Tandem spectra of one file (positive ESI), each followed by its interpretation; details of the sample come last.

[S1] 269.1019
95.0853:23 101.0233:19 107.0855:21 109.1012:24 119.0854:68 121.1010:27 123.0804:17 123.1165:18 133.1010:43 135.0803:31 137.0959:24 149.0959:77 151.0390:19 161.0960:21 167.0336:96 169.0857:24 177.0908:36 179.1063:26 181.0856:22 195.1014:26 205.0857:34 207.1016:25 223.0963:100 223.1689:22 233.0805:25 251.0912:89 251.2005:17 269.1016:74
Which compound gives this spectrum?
Composition C13H17O6+; not identified further. Elutes at 9.7 min.
Annotated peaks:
  m/z 269.1016 C13H17O6+ precursor
  m/z 251.0912 C13H15O5+ (H2O lost)
  m/z 233.0805 C13H13O4+ (2 H2O lost)
  m/z 223.0963 C12H15O4+ (CH2O2 lost)
  m/z 207.1016 C12H15O3+ (CH2O3 lost)
  m/z 205.0857 C12H13O3+ (CH2O2 + H2O lost)
  m/z 195.1014 C11H15O3+ (C2H2O3 lost)
  m/z 181.0856 C10H13O3+ (C3H4O3 lost)
  m/z 179.1063 C11H15O2+ (C2H2O4 lost)
  m/z 177.0908 C11H13O2+ (C2H4O4 lost)
  m/z 169.0857 C9H13O3+
  m/z 167.0336 C8H7O4+
  m/z 161.0960 C11H13O+
  m/z 151.0390 C8H7O3+
  m/z 149.0959 C10H13O+
  m/z 137.0959 C9H13O+
  m/z 135.0803 C9H11O+
  m/z 133.1010 C10H13+
  m/z 123.1165 C9H15+
  m/z 123.0804 C8H11O+
  m/z 121.1010 C9H13+
  m/z 119.0854 C9H11+
  m/z 109.1012 C8H13+
  m/z 107.0855 C8H11+
  m/z 101.0233 C4H5O3+
  m/z 95.0853 C7H11+

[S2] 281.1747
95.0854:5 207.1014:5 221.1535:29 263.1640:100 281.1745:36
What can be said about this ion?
Likely formula C16H24O4 ([M+H]+, ion C16H25O4+). Elutes at 9.8 min.
Annotated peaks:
  m/z 281.1745 C16H25O4+ precursor
  m/z 263.1640 C16H23O3+ (H2O lost)
  m/z 221.1535 C14H21O2+ (C2H4O2 lost)
  m/z 207.1014 C12H15O3+ (C4H10O lost)
  m/z 95.0854 C7H11+

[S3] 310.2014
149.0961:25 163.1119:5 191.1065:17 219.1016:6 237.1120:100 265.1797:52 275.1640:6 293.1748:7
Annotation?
Composition C17H28NO4+; not identified further. Elutes at 9.9 min.
Annotated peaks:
  m/z 293.1748 C17H25O4+ (NH3 lost)
  m/z 275.1640 C17H23O3+ (H2O + NH3 lost)
  m/z 265.1797 C16H25O3+ (CH3NO lost)
  m/z 237.1120 C13H17O4+ (C4H11N lost)
  m/z 191.1065 C12H15O2+
  m/z 163.1119 C11H15O+
  m/z 149.0961 C10H13O+

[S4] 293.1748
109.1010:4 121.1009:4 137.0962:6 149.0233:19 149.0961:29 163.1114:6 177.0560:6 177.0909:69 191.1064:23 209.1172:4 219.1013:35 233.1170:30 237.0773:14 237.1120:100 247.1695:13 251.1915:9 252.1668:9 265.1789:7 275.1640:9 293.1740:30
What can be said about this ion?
Composition C17H25O4+; not identified further. Elutes at 9.9 min.
Annotated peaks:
  m/z 293.1740 C17H25O4+ precursor
  m/z 275.1640 C17H23O3+ (H2O lost)
  m/z 265.1789 C16H25O3+ (CO lost)
  m/z 247.1695 C16H23O2+ (CH2O2 lost)
  m/z 237.1120 C13H17O4+ (C4H8 lost)
  m/z 233.1170 C14H17O3+ (C3H8O lost)
  m/z 219.1013 C13H15O3+ (C4H10O lost)
  m/z 209.1172 C12H17O3+ (C5H8O lost)
  m/z 191.1064 C12H15O2+
  m/z 177.0909 C11H13O2+
  m/z 163.1114 C11H15O+
  m/z 149.0961 C10H13O+
  m/z 149.0233 C8H5O3+
  m/z 137.0962 C9H13O+
  m/z 121.1009 C9H13+
  m/z 109.1010 C8H13+

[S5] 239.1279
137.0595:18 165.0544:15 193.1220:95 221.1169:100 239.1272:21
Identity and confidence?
Likely formula C13H18O4 ([M+H]+, ion C13H19O4+). Elutes at 9.9 min.
Annotated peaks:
  m/z 239.1272 C13H19O4+ precursor
  m/z 221.1169 C13H17O3+ (H2O lost)
  m/z 193.1220 C12H17O2+ (CH2O2 lost)
  m/z 165.0544 C9H9O3+ (C4H10O lost)
  m/z 137.0595 C8H9O2+

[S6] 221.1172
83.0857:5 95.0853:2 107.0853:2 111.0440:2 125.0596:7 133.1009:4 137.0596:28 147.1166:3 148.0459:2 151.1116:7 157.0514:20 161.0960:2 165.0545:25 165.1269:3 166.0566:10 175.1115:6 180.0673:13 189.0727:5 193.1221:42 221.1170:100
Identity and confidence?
Composition C13H17O3+; not identified further. Elutes at 9.9 min.
Annotated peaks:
  m/z 221.1170 C13H17O3+ precursor
  m/z 193.1221 C12H17O2+ (CO lost)
  m/z 175.1115 C12H15O+ (CH2O2 lost)
  m/z 165.1269 C11H17O+ (C2O2 lost)
  m/z 165.0545 C9H9O3+ (C4H8 lost)
  m/z 161.0960 C11H13O+ (C2H4O2 lost)
  m/z 151.1116 C10H15O+ (C3H2O2 lost)
  m/z 147.1166 C11H15+ (C2H2O3 lost)
  m/z 137.0596 C8H9O2+ (C5H8O lost)
  m/z 133.1009 C10H13+ (C3H4O3 lost)
  m/z 125.0596 C7H9O2+ (C6H8O lost)
  m/z 111.0440 C6H7O2+
  m/z 107.0853 C8H11+
  m/z 95.0853 C7H11+
  m/z 83.0857 C6H11+

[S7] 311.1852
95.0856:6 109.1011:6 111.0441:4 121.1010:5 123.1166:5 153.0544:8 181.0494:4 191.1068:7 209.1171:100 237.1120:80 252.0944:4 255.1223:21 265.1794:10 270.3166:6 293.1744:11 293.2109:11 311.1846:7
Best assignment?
Best ion formula, uncertain: C17H27O5+. Elutes at 9.9 min.
Annotated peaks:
  m/z 311.1846 C17H27O5+ precursor
  m/z 293.1744 C17H25O4+ (H2O lost)
  m/z 265.1794 C16H25O3+ (CH2O2 lost)
  m/z 255.1223 C13H19O5+ (C4H8 lost)
  m/z 237.1120 C13H17O4+ (C4H10O lost)
  m/z 209.1171 C12H17O3+
  m/z 191.1068 C12H15O2+
  m/z 181.0494 C9H9O4+
  m/z 153.0544 C8H9O3+
  m/z 123.1166 C9H15+
  m/z 121.1010 C9H13+
  m/z 111.0441 C6H7O2+
  m/z 109.1011 C8H13+
  m/z 95.0856 C7H11+

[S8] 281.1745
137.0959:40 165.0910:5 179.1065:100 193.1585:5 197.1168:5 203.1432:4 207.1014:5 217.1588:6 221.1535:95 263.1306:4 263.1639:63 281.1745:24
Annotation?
Likely formula C16H24O4 ([M+H]+, ion C16H25O4+). Elutes at 9.9 min.
Annotated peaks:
  m/z 281.1745 C16H25O4+ precursor
  m/z 263.1639 C16H23O3+ (H2O lost)
  m/z 221.1535 C14H21O2+ (C2H4O2 lost)
  m/z 217.1588 C15H21O+ (CH2O2 + H2O lost)
  m/z 207.1014 C12H15O3+ (C4H10O lost)
  m/z 203.1432 C14H19O+ (C2H6O3 lost)
  m/z 197.1168 C11H17O3+ (C5H8O lost)
  m/z 193.1585 C13H21O+ (C3H4O3 lost)
  m/z 179.1065 C11H15O2+
  m/z 165.0910 C10H13O2+
  m/z 137.0959 C9H13O+

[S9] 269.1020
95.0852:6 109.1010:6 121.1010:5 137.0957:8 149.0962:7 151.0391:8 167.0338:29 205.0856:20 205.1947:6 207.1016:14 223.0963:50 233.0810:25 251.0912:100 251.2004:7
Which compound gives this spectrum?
Likely formula C13H16O6 ([M+H]+, ion C13H17O6+). Elutes at 9.9 min.
Annotated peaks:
  m/z 251.0912 C13H15O5+ (H2O lost)
  m/z 233.0810 C13H13O4+ (2 H2O lost)
  m/z 223.0963 C12H15O4+ (CH2O2 lost)
  m/z 207.1016 C12H15O3+ (CH2O3 lost)
  m/z 205.0856 C12H13O3+ (CH2O2 + H2O lost)
  m/z 167.0338 C8H7O4+
  m/z 151.0391 C8H7O3+
  m/z 149.0962 C10H13O+
  m/z 137.0957 C9H13O+
  m/z 121.1010 C9H13+
  m/z 109.1010 C8H13+
  m/z 95.0852 C7H11+

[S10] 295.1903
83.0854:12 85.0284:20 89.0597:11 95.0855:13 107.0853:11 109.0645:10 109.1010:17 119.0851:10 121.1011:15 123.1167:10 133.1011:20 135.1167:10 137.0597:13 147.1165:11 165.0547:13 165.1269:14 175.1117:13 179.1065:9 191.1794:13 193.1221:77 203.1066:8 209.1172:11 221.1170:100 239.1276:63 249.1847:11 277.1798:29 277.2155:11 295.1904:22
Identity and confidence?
Composition C17H27O4+; not identified further. Elutes at 10.0 min.
Annotated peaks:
  m/z 295.1904 C17H27O4+ precursor
  m/z 277.1798 C17H25O3+ (H2O lost)
  m/z 249.1847 C16H25O2+ (CH2O2 lost)
  m/z 239.1276 C13H19O4+ (C4H8 lost)
  m/z 221.1170 C13H17O3+ (C4H10O lost)
  m/z 209.1172 C12H17O3+ (C5H10O lost)
  m/z 193.1221 C12H17O2+
  m/z 191.1794 C14H23+
  m/z 179.1065 C11H15O2+
  m/z 175.1117 C12H15O+
  m/z 165.1269 C11H17O+
  m/z 165.0547 C9H9O3+
  m/z 147.1165 C11H15+
  m/z 137.0597 C8H9O2+
  m/z 135.1167 C10H15+
  m/z 133.1011 C10H13+
  m/z 123.1167 C9H15+
  m/z 121.1011 C9H13+
  m/z 119.0851 C9H11+
  m/z 109.1010 C8H13+
  m/z 109.0645 C7H9O+
  m/z 107.0853 C8H11+
  m/z 95.0855 C7H11+
  m/z 85.0284 C4H5O2+
  m/z 83.0854 C6H11+

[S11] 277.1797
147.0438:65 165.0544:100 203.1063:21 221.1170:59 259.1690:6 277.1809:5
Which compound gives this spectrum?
Composition C17H25O3+; not identified further. Likely class: Cinnamic acids and derivatives. Elutes at 10.0 min.
Annotated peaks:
  m/z 277.1809 C17H25O3+ precursor
  m/z 259.1690 C17H23O2+ (H2O lost)
  m/z 221.1170 C13H17O3+ (C4H8 lost)
  m/z 203.1063 C13H15O2+ (C4H10O lost)
  m/z 165.0544 C9H9O3+
  m/z 147.0438 C9H7O2+

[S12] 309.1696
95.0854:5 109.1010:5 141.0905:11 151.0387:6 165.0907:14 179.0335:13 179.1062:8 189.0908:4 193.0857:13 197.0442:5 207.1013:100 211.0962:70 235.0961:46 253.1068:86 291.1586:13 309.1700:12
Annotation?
Likely formula C17H24O5 ([M+H]+, ion C17H25O5+). Elutes at 10.0 min.
Annotated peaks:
  m/z 309.1700 C17H25O5+ precursor
  m/z 291.1586 C17H23O4+ (H2O lost)
  m/z 253.1068 C13H17O5+ (C4H8 lost)
  m/z 235.0961 C13H15O4+ (C4H10O lost)
  m/z 211.0962 C11H15O4+ (C6H10O lost)
  m/z 207.1013 C12H15O3+
  m/z 197.0442 C9H9O5+
  m/z 193.0857 C11H13O3+
  m/z 189.0908 C12H13O2+
  m/z 179.1062 C11H15O2+
  m/z 179.0335 C9H7O4+
  m/z 165.0907 C10H13O2+
  m/z 151.0387 C8H7O3+
  m/z 141.0905 C8H13O2+
  m/z 109.1010 C8H13+
  m/z 95.0854 C7H11+

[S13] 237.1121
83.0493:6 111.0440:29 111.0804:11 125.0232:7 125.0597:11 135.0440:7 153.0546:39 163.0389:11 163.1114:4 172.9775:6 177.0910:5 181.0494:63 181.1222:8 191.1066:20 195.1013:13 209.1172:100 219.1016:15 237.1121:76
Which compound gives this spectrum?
Composition C13H17O4+; not identified further. Elutes at 10.1 min.
Annotated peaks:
  m/z 237.1121 C13H17O4+ precursor
  m/z 219.1016 C13H15O3+ (H2O lost)
  m/z 209.1172 C12H17O3+ (CO lost)
  m/z 195.1013 C11H15O3+ (C2H2O lost)
  m/z 191.1066 C12H15O2+ (CH2O2 lost)
  m/z 181.1222 C11H17O2+ (C2O2 lost)
  m/z 181.0494 C9H9O4+ (C4H8 lost)
  m/z 177.0910 C11H13O2+ (C2H4O2 lost)
  m/z 163.1114 C11H15O+ (C2H2O3 lost)
  m/z 163.0389 C9H7O3+ (C4H10O lost)
  m/z 153.0546 C8H9O3+ (C5H8O lost)
  m/z 135.0440 C8H7O2+
  m/z 125.0597 C7H9O2+
  m/z 125.0232 C6H5O3+
  m/z 111.0804 C7H11O+
  m/z 111.0440 C6H7O2+
  m/z 83.0493 C5H7O+

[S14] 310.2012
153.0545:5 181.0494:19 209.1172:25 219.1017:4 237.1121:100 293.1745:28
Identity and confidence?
Composition C17H28NO4+; not identified further. Elutes at 10.1 min.
Annotated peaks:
  m/z 293.1745 C17H25O4+ (NH3 lost)
  m/z 237.1121 C13H17O4+ (C4H11N lost)
  m/z 209.1172 C12H17O3+
  m/z 181.0494 C9H9O4+
  m/z 153.0545 C8H9O3+

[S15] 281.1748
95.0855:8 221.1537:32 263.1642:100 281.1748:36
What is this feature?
Likely formula C16H24O4 ([M+H]+, ion C16H25O4+). Elutes at 10.1 min.
Annotated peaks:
  m/z 281.1748 C16H25O4+ precursor
  m/z 263.1642 C16H23O3+ (H2O lost)
  m/z 221.1537 C14H21O2+ (C2H4O2 lost)
  m/z 95.0855 C7H11+

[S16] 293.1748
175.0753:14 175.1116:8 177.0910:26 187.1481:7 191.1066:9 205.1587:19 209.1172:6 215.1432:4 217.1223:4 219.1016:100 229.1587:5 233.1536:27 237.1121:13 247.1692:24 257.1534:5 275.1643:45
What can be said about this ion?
Composition C17H25O4+; not identified further. Elutes at 10.1 min.
Annotated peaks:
  m/z 275.1643 C17H23O3+ (H2O lost)
  m/z 257.1534 C17H21O2+ (2 H2O lost)
  m/z 247.1692 C16H23O2+ (CH2O2 lost)
  m/z 237.1121 C13H17O4+ (C4H8 lost)
  m/z 233.1536 C15H21O2+ (C2H4O2 lost)
  m/z 229.1587 C16H21O+ (CH2O2 + H2O lost)
  m/z 219.1016 C13H15O3+ (C4H10O lost)
  m/z 217.1223 C14H17O2+ (C3H8O2 lost)
  m/z 215.1432 C15H19O+ (C2H6O3 lost)
  m/z 209.1172 C12H17O3+ (C5H8O lost)
  m/z 205.1587 C14H21O+ (C3H4O3 lost)
  m/z 191.1066 C12H15O2+
  m/z 187.1481 C14H19+
  m/z 177.0910 C11H13O2+
  m/z 175.1116 C12H15O+
  m/z 175.0753 C11H11O2+

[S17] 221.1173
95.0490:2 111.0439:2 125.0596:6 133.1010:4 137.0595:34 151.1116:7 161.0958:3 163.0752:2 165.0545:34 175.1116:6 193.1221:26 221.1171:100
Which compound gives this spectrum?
Composition C13H17O3+; not identified further. May be an in-source fragment. Elutes at 10.2 min.
Annotated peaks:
  m/z 221.1171 C13H17O3+ precursor
  m/z 193.1221 C12H17O2+ (CO lost)
  m/z 175.1116 C12H15O+ (CH2O2 lost)
  m/z 165.0545 C9H9O3+ (C4H8 lost)
  m/z 163.0752 C10H11O2+ (C3H6O lost)
  m/z 161.0958 C11H13O+ (C2H4O2 lost)
  m/z 151.1116 C10H15O+ (C3H2O2 lost)
  m/z 137.0595 C8H9O2+ (C5H8O lost)
  m/z 133.1010 C10H13+ (C3H4O3 lost)
  m/z 125.0596 C7H9O2+ (C6H8O lost)
  m/z 111.0439 C6H7O2+
  m/z 95.0490 C6H7O+

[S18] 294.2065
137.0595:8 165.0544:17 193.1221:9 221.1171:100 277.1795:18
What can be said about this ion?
Composition C17H28NO3+; not identified further. Elutes at 10.2 min.
Annotated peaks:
  m/z 277.1795 C17H25O3+ (NH3 lost)
  m/z 221.1171 C13H17O3+ (C4H11N lost)
  m/z 193.1221 C12H17O2+
  m/z 165.0544 C9H9O3+
  m/z 137.0595 C8H9O2+

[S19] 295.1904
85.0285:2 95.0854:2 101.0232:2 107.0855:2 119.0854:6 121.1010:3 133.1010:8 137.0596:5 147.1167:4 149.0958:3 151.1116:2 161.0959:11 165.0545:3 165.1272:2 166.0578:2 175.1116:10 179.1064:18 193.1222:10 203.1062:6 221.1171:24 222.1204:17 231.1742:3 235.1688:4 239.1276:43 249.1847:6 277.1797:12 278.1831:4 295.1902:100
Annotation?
Likely formula C17H26O4 ([M+H]+, ion C17H27O4+). Elutes at 10.2 min.
Annotated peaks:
  m/z 295.1902 C17H27O4+ precursor
  m/z 277.1797 C17H25O3+ (H2O lost)
  m/z 249.1847 C16H25O2+ (CH2O2 lost)
  m/z 239.1276 C13H19O4+ (C4H8 lost)
  m/z 235.1688 C15H23O2+ (C2H4O2 lost)
  m/z 231.1742 C16H23O+ (CH2O2 + H2O lost)
  m/z 221.1171 C13H17O3+ (C4H10O lost)
  m/z 193.1222 C12H17O2+
  m/z 179.1064 C11H15O2+
  m/z 175.1116 C12H15O+
  m/z 165.1272 C11H17O+
  m/z 165.0545 C9H9O3+
  m/z 161.0959 C11H13O+
  m/z 151.1116 C10H15O+
  m/z 149.0958 C10H13O+
  m/z 147.1167 C11H15+
  m/z 137.0596 C8H9O2+
  m/z 133.1010 C10H13+
  m/z 121.1010 C9H13+
  m/z 119.0854 C9H11+
  m/z 107.0855 C8H11+
  m/z 101.0232 C4H5O3+
  m/z 95.0854 C7H11+
  m/z 85.0285 C4H5O2+

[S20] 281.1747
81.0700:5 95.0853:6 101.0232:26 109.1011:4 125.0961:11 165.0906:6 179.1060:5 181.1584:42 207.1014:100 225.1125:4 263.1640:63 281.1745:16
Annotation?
Composition C16H25O4+; not identified further. Elutes at 10.2 min.
Annotated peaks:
  m/z 281.1745 C16H25O4+ precursor
  m/z 263.1640 C16H23O3+ (H2O lost)
  m/z 225.1125 C12H17O4+ (C4H8 lost)
  m/z 207.1014 C12H15O3+ (C4H10O lost)
  m/z 181.1584 C12H21O+
  m/z 179.1060 C11H15O2+
  m/z 165.0906 C10H13O2+
  m/z 125.0961 C8H13O+
  m/z 109.1011 C8H13+
  m/z 101.0232 C4H5O3+
  m/z 95.0853 C7H11+
  m/z 81.0700 C6H9+

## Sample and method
Instrument: Q Exactive
Sample metadata: run type: blank
Project: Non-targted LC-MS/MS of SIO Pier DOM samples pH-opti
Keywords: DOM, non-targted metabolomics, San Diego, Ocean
